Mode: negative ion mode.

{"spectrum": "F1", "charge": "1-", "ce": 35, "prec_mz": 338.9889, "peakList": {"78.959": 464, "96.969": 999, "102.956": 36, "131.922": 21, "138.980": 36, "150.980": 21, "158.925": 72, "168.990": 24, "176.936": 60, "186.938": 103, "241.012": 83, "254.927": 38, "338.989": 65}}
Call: C6H13O12P2-; most likely C6H14O12P2 as [M-H]-. No structure assigned. Likely class: Organooxygen compounds. Confidence 0.99. Elutes at 0.6 min.
Candidates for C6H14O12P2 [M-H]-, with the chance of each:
- 30% Fosfructose, O=P(O)(O)OCC1OC(O)(COP(=O)(O)O)C(O)C1O
- 14% 1,6-di-O-phosphono-fructose, O=C(COP(=O)(O)O)C(O)C(O)C(O)COP(=O)(O)O
- 13% Fructose 2,6-bisphosphate, O=P(O)(O)OCC1OC(CO)(OP(=O)(O)O)C(O)C1O
- 43% other
Peak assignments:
- 78.959: O3P-
- 96.969: H2O4P-
- 241.012: C6H10O8P-
- 338.989: precursor

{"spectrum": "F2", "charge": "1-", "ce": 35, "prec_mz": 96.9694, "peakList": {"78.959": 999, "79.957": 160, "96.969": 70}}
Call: The ion is H2O4P-. May be an in-source fragment. Confidence 0.94. Elutes at 0.9 min.
Peak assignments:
- 78.959: O3P-
- 96.969: precursor

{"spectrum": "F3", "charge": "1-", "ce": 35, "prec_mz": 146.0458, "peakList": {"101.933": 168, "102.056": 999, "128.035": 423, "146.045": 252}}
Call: glutamic acid, NC(CCC(=O)O)C(=O)O; C5H9NO4, [M-H]-. No standard was run. Likely class: Carboxylic acids and derivatives. Confidence 0.93. Elutes at 0.8 min.
Candidates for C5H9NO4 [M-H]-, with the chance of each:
- 93% glutamic acid, NC(CCC(=O)O)C(=O)O
- 7% other
Peak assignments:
- 102.056: C4H8NO2-
- 128.035: C5H6NO3-
- 146.045: precursor

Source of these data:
Organism: Vibrio cholerae
Mass spectrometer: Thermo Fusion Orbitrap
Run details: strain: N16961 background; material: bacterial cells; method: rp neg; factor: mutanat; sample source: Bacterial origin
Dataset: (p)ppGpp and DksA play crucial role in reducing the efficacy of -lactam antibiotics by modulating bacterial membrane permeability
